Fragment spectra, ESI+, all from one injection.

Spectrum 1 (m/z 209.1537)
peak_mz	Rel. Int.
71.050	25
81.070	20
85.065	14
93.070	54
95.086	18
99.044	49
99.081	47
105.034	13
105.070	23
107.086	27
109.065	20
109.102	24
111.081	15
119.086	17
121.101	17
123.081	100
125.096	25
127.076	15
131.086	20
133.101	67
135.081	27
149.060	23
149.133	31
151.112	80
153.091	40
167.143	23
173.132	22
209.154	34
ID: Composition C13H21O2+; not identified further. RT 2.7 min.
Annotated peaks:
- 209.154: C13H21O2+ (precursor)
- 173.132: C13H17+
- 167.143: C11H19O+
- 153.091: C9H13O2+
- 151.112: C10H15O+
- 149.133: C11H17+
- 135.081: C9H11O+
- 133.101: C10H13+
- 131.086: C10H11+
- 127.076: C7H11O2+
- 125.096: C8H13O+
- 123.081: C8H11O+
- 121.101: C9H13+
- 119.086: C9H11+
- 111.081: C7H11O+
- 109.102: C8H13+
- 109.065: C7H9O+
- 107.086: C8H11+
- 105.070: C8H9+
- 105.034: C7H5O+
- 99.081: C6H11O+
- 99.044: C5H7O2+
- 95.086: C7H11+
- 93.070: C7H9+
- 85.065: C5H9O+
- 81.070: C6H9+
- 71.050: C4H7O+

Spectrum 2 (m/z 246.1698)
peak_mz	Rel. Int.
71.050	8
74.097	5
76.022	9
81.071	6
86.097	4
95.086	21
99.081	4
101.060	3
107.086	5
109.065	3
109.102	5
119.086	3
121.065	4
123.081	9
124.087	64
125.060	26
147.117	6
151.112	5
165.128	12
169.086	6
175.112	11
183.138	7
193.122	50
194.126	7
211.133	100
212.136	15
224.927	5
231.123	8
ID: Ion C12H24NO4+, likely [M+NH4]+ of C12H20O4; structure open. RT 2.8 min.
Annotated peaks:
- 211.133: C12H19O3+
- 193.122: C12H17O2+
- 183.138: C11H19O2+
- 175.112: C12H15O+
- 169.086: C9H13O3+
- 165.128: C11H17O+
- 151.112: C10H15O+
- 147.117: C11H15+
- 125.060: C7H9O2+
- 123.081: C8H11O+
- 109.102: C8H13+
- 107.086: C8H11+
- 99.081: C6H11O+
- 95.086: C7H11+
- 81.071: C6H9+
- 71.050: C4H7O+

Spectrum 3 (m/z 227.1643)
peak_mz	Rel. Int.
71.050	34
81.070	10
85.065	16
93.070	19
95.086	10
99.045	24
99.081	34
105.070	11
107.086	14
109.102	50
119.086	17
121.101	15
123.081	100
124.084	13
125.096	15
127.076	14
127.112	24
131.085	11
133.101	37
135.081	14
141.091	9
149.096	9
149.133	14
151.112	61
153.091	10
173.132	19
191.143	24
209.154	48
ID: Ion C13H23O3+, likely [M+H]+ of C13H22O3; structure open. RT 2.7 min.
Ranked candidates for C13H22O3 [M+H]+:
- 6,6-dimethyl-2,5,10-undecanetrione, CC(=O)CCCC(C)(C)C(=O)CCC(C)=O (19%)
- other (81%)
Annotated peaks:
- 209.154: C13H21O2+
- 191.143: C13H19O+
- 173.132: C13H17+
- 153.091: C9H13O2+
- 151.112: C10H15O+
- 149.133: C11H17+
- 149.096: C10H13O+
- 141.091: C8H13O2+
- 133.101: C10H13+
- 131.085: C10H11+
- 127.112: C8H15O+
- 127.076: C7H11O2+
- 125.096: C8H13O+
- 123.081: C8H11O+
- 121.101: C9H13+
- 119.086: C9H11+
- 109.102: C8H13+
- 107.086: C8H11+
- 105.070: C8H9+
- 99.081: C6H11O+
- 99.045: C5H7O2+
- 95.086: C7H11+
- 93.070: C7H9+
- 85.065: C5H9O+
- 81.070: C6H9+
- 71.050: C4H7O+

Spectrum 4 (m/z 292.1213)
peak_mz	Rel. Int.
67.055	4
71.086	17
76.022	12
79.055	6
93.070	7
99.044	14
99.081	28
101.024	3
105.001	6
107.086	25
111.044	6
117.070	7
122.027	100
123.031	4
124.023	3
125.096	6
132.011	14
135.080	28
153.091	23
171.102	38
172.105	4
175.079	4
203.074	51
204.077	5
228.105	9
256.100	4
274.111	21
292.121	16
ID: Ion C12H22NO5S+, likely [M+H]+ of C12H21NO5S; structure open. Likely class: Carboxylic acids and derivatives. RT 2.8 min.
Annotated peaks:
- 292.121: C12H22NO5S+ (precursor)
- 274.111: C12H20NO4S+
- 228.105: C11H18NO2S+
- 203.074: C9H15O3S+
- 171.102: C9H15O3+
- 153.091: C9H13O2+
- 135.080: C9H11O+
- 132.011: C4H6NO2S+
- 125.096: C8H13O+
- 122.027: C3H8NO2S+
- 117.070: C9H9+
- 111.044: C6H7O2+
- 107.086: C8H11+
- 105.001: C3H5O2S+
- 99.081: C6H11O+
- 99.044: C5H7O2+
- 93.070: C7H9+
- 79.055: C6H7+
- 76.022: C2H6NS+
- 71.086: C5H11+
- 67.055: C5H7+

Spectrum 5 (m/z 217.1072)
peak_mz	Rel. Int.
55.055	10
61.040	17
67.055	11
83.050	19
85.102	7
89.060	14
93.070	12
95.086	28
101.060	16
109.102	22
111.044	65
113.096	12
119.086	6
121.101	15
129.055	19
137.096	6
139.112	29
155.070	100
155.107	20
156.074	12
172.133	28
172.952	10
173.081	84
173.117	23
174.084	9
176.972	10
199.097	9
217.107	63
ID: Tentative composition C10H17O5+. RT 2.7 min.
Annotated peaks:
- 217.107: C10H17O5+ (precursor)
- 199.097: C10H15O4+
- 173.117: C9H17O3+
- 173.081: C8H13O4+
- 155.107: C9H15O2+
- 155.070: C8H11O3+
- 139.112: C9H15O+
- 137.096: C9H13O+
- 129.055: C6H9O3+
- 121.101: C9H13+
- 119.086: C9H11+
- 113.096: C7H13O+
- 111.044: C6H7O2+
- 109.102: C8H13+
- 101.060: C5H9O2+
- 95.086: C7H11+
- 93.070: C7H9+
- 89.060: C4H9O2+
- 85.102: C6H13+
- 83.050: C5H7O+
- 67.055: C5H7+
- 55.055: C4H7+

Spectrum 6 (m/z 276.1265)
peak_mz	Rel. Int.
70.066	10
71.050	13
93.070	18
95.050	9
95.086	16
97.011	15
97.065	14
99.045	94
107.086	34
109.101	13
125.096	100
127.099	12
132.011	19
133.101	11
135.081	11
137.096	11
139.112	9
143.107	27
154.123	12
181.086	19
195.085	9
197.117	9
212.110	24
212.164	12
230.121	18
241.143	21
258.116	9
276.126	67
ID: Ion C12H22NO4S+, likely [M+H]+ of C12H21NO4S; structure open. Likely class: Carboxylic acids and derivatives. RT 2.7 min.
Annotated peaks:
- 276.126: C12H22NO4S+ (precursor)
- 258.116: C12H20NO3S+
- 230.121: C11H20NO2S+
- 212.164: C12H22NO2+
- 212.110: C11H18NOS+
- 197.117: C11H17O3+
- 195.085: C11H15OS+
- 181.086: C10H13O3+
- 154.123: C9H16NO+
- 143.107: C8H15O2+
- 139.112: C9H15O+
- 137.096: C9H13O+
- 135.081: C9H11O+
- 133.101: C10H13+
- 132.011: C4H6NO2S+
- 125.096: C8H13O+
- 109.101: C8H13+
- 107.086: C8H11+
- 99.045: C5H7O2+
- 97.065: C6H9O+
- 97.011: C5H5S+
- 95.086: C7H11+
- 95.050: C6H7O+
- 93.070: C7H9+
- 71.050: C4H7O+
- 70.066: C4H8N+

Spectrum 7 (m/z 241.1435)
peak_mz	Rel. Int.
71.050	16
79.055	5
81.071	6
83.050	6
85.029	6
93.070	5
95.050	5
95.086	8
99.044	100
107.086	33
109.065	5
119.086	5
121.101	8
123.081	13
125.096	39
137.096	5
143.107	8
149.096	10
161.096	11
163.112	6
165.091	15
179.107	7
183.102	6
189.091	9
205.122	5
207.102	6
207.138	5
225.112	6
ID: Composition C13H21O4+; not identified further. RT 2.7 min.
Annotated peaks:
- 225.112: C12H17O4+
- 207.102: C12H15O3+
- 189.091: C12H13O2+
- 183.102: C10H15O3+
- 179.107: C11H15O2+
- 165.091: C10H13O2+
- 163.112: C11H15O+
- 161.096: C11H13O+
- 149.096: C10H13O+
- 143.107: C8H15O2+
- 137.096: C9H13O+
- 125.096: C8H13O+
- 123.081: C8H11O+
- 121.101: C9H13+
- 119.086: C9H11+
- 109.065: C7H9O+
- 107.086: C8H11+
- 99.044: C5H7O2+
- 95.086: C7H11+
- 95.050: C6H7O+
- 93.070: C7H9+
- 85.029: C4H5O2+
- 83.050: C5H7O+
- 81.071: C6H9+
- 79.055: C6H7+
- 71.050: C4H7O+

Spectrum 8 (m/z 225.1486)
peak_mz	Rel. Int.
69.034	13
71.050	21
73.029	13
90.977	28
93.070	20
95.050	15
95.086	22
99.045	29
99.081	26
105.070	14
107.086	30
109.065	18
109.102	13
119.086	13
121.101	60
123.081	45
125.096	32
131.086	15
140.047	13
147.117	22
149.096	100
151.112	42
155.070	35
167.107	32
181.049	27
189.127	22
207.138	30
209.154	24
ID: Composition C13H21O3+; not identified further. RT 2.7 min.
Annotated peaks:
- 207.138: C13H19O2+
- 189.127: C13H17O+
- 167.107: C10H15O2+
- 155.070: C8H11O3+
- 151.112: C10H15O+
- 149.096: C10H13O+
- 147.117: C11H15+
- 140.047: C7H8O3+•
- 131.086: C10H11+
- 125.096: C8H13O+
- 123.081: C8H11O+
- 121.101: C9H13+
- 119.086: C9H11+
- 109.102: C8H13+
- 109.065: C7H9O+
- 107.086: C8H11+
- 105.070: C8H9+
- 99.081: C6H11O+
- 99.045: C5H7O2+
- 95.086: C7H11+
- 95.050: C6H7O+
- 93.070: C7H9+
- 73.029: C3H5O2+
- 71.050: C4H7O+
- 69.034: C4H5O+

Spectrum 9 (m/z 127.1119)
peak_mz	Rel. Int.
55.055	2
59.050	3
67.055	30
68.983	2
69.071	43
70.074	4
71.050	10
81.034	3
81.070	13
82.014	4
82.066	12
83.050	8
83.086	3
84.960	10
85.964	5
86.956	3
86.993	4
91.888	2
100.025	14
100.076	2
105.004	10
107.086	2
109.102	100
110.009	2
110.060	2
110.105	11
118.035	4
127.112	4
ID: Composition C8H15O+; not identified further. RT 2.8 min.
Ranked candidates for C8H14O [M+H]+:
- sulcatone, CC(=O)CCC=C(C)C (32%)
- 5-Octen-2-one, CCC=CCCC(C)=O (5%)
- 5-Methyl-5-hepten-2-one, CC=C(C)CCC(C)=O (5%)
- other (58%)
Annotated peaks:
- 127.112: C8H15O+ (precursor)
- 109.102: C8H13+
- 83.050: C5H7O+
- 81.070: C6H9+
- 71.050: C4H7O+
- 69.071: C5H9+
- 67.055: C5H7+

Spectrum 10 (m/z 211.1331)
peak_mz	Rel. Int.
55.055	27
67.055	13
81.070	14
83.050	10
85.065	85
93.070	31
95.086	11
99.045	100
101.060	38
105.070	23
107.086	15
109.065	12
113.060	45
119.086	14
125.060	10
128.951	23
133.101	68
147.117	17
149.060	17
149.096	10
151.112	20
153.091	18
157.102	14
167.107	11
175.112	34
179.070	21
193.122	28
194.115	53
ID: Composition C12H19O3+; not identified further. RT 2.6 min.
Annotated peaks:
- 193.122: C12H17O2+
- 175.112: C12H15O+
- 167.107: C10H15O2+
- 157.102: C12H13+
- 153.091: C9H13O2+
- 151.112: C10H15O+
- 149.096: C10H13O+
- 149.060: C9H9O2+
- 147.117: C11H15+
- 133.101: C10H13+
- 125.060: C7H9O2+
- 119.086: C9H11+
- 113.060: C6H9O2+
- 109.065: C7H9O+
- 107.086: C8H11+
- 105.070: C8H9+
- 101.060: C5H9O2+
- 99.045: C5H7O2+
- 95.086: C7H11+
- 93.070: C7H9+
- 85.065: C5H9O+
- 83.050: C5H7O+
- 81.070: C6H9+
- 67.055: C5H7+
- 55.055: C4H7+

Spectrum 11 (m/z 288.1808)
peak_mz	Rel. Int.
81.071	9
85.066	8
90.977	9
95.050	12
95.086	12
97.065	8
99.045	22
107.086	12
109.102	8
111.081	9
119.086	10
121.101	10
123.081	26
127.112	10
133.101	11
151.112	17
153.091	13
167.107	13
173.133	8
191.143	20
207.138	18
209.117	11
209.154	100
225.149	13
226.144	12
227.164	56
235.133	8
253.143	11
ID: Composition C14H26NO5+; not identified further. RT 2.8 min.
Annotated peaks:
- 253.143: C14H21O4+
- 235.133: C14H19O3+
- 227.164: C13H23O3+
- 226.144: C12H20NO3+
- 225.149: C13H21O3+
- 209.154: C13H21O2+
- 209.117: C12H17O3+
- 207.138: C13H19O2+
- 191.143: C13H19O+
- 173.133: C13H17+
- 167.107: C10H15O2+
- 153.091: C9H13O2+
- 151.112: C10H15O+
- 133.101: C10H13+
- 127.112: C8H15O+
- 123.081: C8H11O+
- 121.101: C9H13+
- 119.086: C9H11+
- 111.081: C7H11O+
- 109.102: C8H13+
- 107.086: C8H11+
- 99.045: C5H7O2+
- 97.065: C6H9O+
- 95.086: C7H11+
- 95.050: C6H7O+
- 85.066: C5H9O+
- 81.071: C6H9+

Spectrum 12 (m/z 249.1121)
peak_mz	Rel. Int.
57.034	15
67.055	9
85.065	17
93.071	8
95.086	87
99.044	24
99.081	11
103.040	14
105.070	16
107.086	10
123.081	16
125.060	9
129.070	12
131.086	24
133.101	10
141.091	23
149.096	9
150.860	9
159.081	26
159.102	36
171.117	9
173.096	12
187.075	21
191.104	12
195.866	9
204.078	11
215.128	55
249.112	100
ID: Composition C14H17O4+; not identified further. RT 2.7 min.
Annotated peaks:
- 249.112: C14H17O4+ (precursor)
- 204.078: C12H12O3+•
- 187.075: C12H11O2+
- 173.096: C12H13O+
- 171.117: C13H15+
- 159.081: C11H11O+
- 149.096: C10H13O+
- 141.091: C8H13O2+
- 133.101: C10H13+
- 131.086: C10H11+
- 129.070: C10H9+
- 125.060: C7H9O2+
- 123.081: C8H11O+
- 107.086: C8H11+
- 105.070: C8H9+
- 103.040: C4H7O3+
- 99.081: C6H11O+
- 99.044: C5H7O2+
- 95.086: C7H11+
- 93.071: C7H9+
- 85.065: C5H9O+
- 67.055: C5H7+
- 57.034: C3H5O+

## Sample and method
Organism or sample type: Homo sapiens
Acquired on: Q Exactive
Study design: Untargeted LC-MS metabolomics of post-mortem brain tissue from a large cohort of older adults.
Material: brain tissue
Dataset: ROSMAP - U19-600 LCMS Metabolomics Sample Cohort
